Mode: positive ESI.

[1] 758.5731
183.1418	5
184.0726	100 C5H15NO4P+
267.0035	10
281.0454	11
429.0827	34
503.0949	8
698.5325	16
758.5776	8 C42H81NO8P+ (precursor)
Call: Level 3: PC 34:2 | C42H80NO8P | [M+H]+. Only the total of carbons and double bonds is known. Eluted at 7.3 min.

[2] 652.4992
87.0432	4 C4H7O2+
89.0581	3
123.1176	5 C9H15+
128.0612	2
133.0865	3
160.1423	4
165.1185	3
178.1019	1
184.0719	11 C9H12O4+•
184.1176	2
233.1757	2
243.1325	2
265.1642	3
266.1642	1
309.2788	97 C20H37O2+
310.2825	8
397.3299	2
398.2429	2
441.3591	1
442.3584	2
483.3715	2
549.0304	2
635.4188	2
635.4724	14 C34H67O10+
636.1186	2
636.4822	4
652.4992	100 C34H70NO10+ (precursor)
Call: C34H70NO10+; most likely C34H66O10 as [M+NH4]+. No structure assigned. (p = 0.94). Eluted at 3.3 min.
Ranked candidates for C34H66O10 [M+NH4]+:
  CCCCCCCCC=CCCCCCCCC(=O)OCCOCCOCCOCCOCCOCCOCCOCCO 46%
  none of these 54%

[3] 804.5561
71.0745	5
179.9818	21
184.0737	100 C5H15NO4P+
663.5341	82 C44H71O4+
664.1570	10
664.5305	23
744.5403	11
745.5461	6
761.4496	9
762.5260	8
800.5446	8
804.5454	94 C46H79NO8P+ (precursor)
Call: Formula only (level 4): ion C46H79NO8P+; adduct uncertain. Eluted at 6.5 min.

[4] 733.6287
117.0896	36
184.0716	100
185.0965	15 C13H13O+
330.9965	12
378.2951	6
578.5240	20 C33H73NO4P+
591.5273	20
592.5380	61
634.8934	28
717.5248	10
730.3679	17
733.6390	92
Call: sphingomyelin; SM 36:0;O2; C41H85N2O6P; [M+H]+. Eluted at 6.7 min.

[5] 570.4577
69.0703	3 C5H9+
71.0853	7 C5H11+
73.0647	7 C4H9O+
85.1009	6 C6H13+
89.0605	27 C4H9O2+
90.0612	2
91.0737	1
111.1144	2
117.0908	2
118.0981	1
133.0860	37 C6H13O3+
149.1307	2
177.1140	5
221.1385	5 C10H21O5+
227.2348	1
265.1636	2
271.2609	3
315.2889	5
327.2017	5 C14H31O8+
371.2280	28 C16H35O9+
372.2284	2
373.2331	1
421.3521	3 C23H49O6+
465.3718	2
509.4019	2
553.4316	63 C29H61O9+
554.4354	9
570.4586	100 C29H64NO9+ (precursor)
Call: C29H64NO9+; most likely C29H60O9 as [M+NH4]+. No structure assigned. Likely class: Organooxygen compounds. (p = 0.94). Eluted at 2.9 min.
Ranked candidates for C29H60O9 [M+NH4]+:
  CCCCCCCCCCCCCOCCOCCOCCOCCOCCOCCOCCOCCO 33%
  CC(C)CCCCCCCCCCOCCOCCOCCOCCOCCOCCOCCOCCO 7%
  none of these 60%

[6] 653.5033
133.0842	8
134.0847	2
169.1164	3
190.1236	5 C12H16NO+
223.1689	2
233.1715	5
268.1691	3 C18H22NO+
283.2610	2
309.2270	1
309.2783	47 C20H37O2+
310.2819	71 C16H37N3NaO+
311.2831	4
354.3088	7
400.3034	1
486.3823	6
504.3888	3
515.3009	2
523.3846	1
617.5190	1
636.4744	24 C37H63N3NaO4+
637.4792	2
653.5021	100 C37H66N4NaO4+ (precursor)
Call: Best formula C37H66N4O4 as [M+Na]+; not identified further. Eluted at 3.7 min.

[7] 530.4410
95.0835	11
109.1010	28 C8H13+
111.0777	3
137.1313	9 C10H17+
155.1049	31
211.2037	9
229.1448	100 C15H19NO+•
341.3060	94 C21H41O3+
342.3074	19
361.3592	2
385.1238	8
421.3629	5
485.4289	4
495.4034	88 C30H55O5+
496.4044	9
Call: Composition C30H60NO6+; not identified further. Likely class: Glycerolipids. (p = 1.00). Eluted at 5.1 min.

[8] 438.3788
69.0717	7
71.0848	23 C5H11+
73.0644	12 C4H9O+
85.0997	4
89.0605	47
133.0851	21
177.1089	5
186.1137	2
207.1238	6 C9H19O5+
239.1496	73 C10H23O6+
240.1557	7
341.3171	6
404.3221	3
421.2851	3
421.3078	4
421.3533	100 C23H49O6+
422.2154	1
422.3544	9
Call: C23H52NO6+; most likely C23H48O6 as [M+NH4]+. No structure assigned. Likely class: Organooxygen compounds. (p = 0.94). Eluted at 3.0 min.
Ranked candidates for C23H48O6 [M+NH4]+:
  2-[2-[2-[2-(2-tridecoxyethoxy)ethoxy]ethoxy]ethoxy]ethanol, CCCCCCCCCCCCCOCCOCCOCCOCCOCCO 30%
  none of these 70%

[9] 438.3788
71.0854	12 C5H11+
85.1015	19 C6H13+
89.0583	59
111.1173	16 C8H15+
133.0856	100
195.1212	15 C8H19O5+
222.1392	9
239.1491	85 C10H23O6+
271.0282	11
347.2184	7
359.2369	13
382.1715	17
383.3270	6
421.3531	100 C23H49O6+
422.3506	20
Call: C23H52NO6+; most likely C23H48O6 as [M+NH4]+. No structure assigned. Likely class: Organooxygen compounds. (p = 0.94). Eluted at 2.7 min.
Ranked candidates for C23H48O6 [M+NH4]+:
  2-[2-[2-[2-(2-tridecoxyethoxy)ethoxy]ethoxy]ethoxy]ethanol, CCCCCCCCCCCCCOCCOCCOCCOCCOCCO 30%
  none of these 70%

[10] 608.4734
89.0592	5
133.0860	6
139.1097	3
177.1075	2
178.1175	4
235.1467	5 C18H19+
281.1542	2
295.1917	1
308.2679	4
309.2802	100 C20H37O2+
310.2822	14
395.1996	1
397.2452	1
441.3647	3
509.3869	1
520.3259	2
591.4448	41 C32H63O9+
592.4477	4
599.9254	1
608.4753	53 C32H66NO9+ (precursor)
Call: C32H66NO9+; most likely C32H62O9 as [M+NH4]+. No structure assigned. Likely class: Fatty Acyls. (p = 0.94). Eluted at 3.4 min.
Ranked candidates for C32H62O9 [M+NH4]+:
  CCCCCCCCC=CCCCCCCCC(=O)OCCOCCOCCOCCOCCOCCOCCO (in silico) 17%
  none of these 83%

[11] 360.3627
91.0541	100 C7H7+
96.0502	9
199.1134	12
218.9204	7
268.2982	39 C18H38N+
269.3030	4
360.3611	38 C25H46N+ (precursor)
Call: Cetalkonium, CCCCCCCCCCCCCCCC[N+](C)(C)Cc1ccccc1 or a close isomer (C25H46N, [M]+). Likely class: Benzene and substituted derivatives. (p = 0.93). Eluted at 2.3 min.
Ranked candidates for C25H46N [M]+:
  Cetalkonium, CCCCCCCCCCCCCCCC[N+](C)(C)Cc1ccccc1 93%
  none of these 7%

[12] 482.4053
69.0715	4
71.0861	43 C5H11+
85.1020	28 C6H13+
89.0601	100
90.0635	3
93.9185	2
111.1154	4
113.1343	8
117.0937	6
133.0858	56
177.1134	10
195.1223	6 C8H19O5+
208.1313	9
227.2059	7
229.0110	6
239.1463	6
283.1787	11
287.0908	5
337.2114	4
Call: C25H56NO7+; most likely C25H52O7 as [M+NH4]+. No structure assigned. Likely class: Organooxygen compounds. (p = 0.96). Eluted at 2.9 min.
Ranked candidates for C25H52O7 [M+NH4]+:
  CCCCCCCCCCCCCOCCOCCOCCOCCOCCOCCO 30%
  CC(C)CCCCCCCCCCOCCOCCOCCOCCOCCOCCO 11%
  none of these 59%

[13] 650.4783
60.0812	3
63.0449	2
69.0715	4
81.0695	11 C6H9+
86.0962	2
89.0603	17
95.0866	2
101.0232	3
101.0603	5 C5H9O2+
115.0748	2
133.0870	5
147.1175	2
175.1329	1
177.1095	2
184.0733	64 C5H15NO4P+
187.0935	2
234.1793	1
307.1915	3
307.2640	100 C20H35O2+
308.2076	1
308.2678	4
352.2937	1
375.2642	1
439.3403	2
Call: PC 26:0, C34H68NO8P, [M+H]+; phosphatidylcholine by its class-specific fragments. Eluted at 3.0 min.

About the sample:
Acquired on: 6560 Q-TOF LC/MS
Study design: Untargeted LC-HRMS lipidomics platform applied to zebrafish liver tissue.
Run type: pooled QC
Project: Lipidomics of zebrafish liver tissues
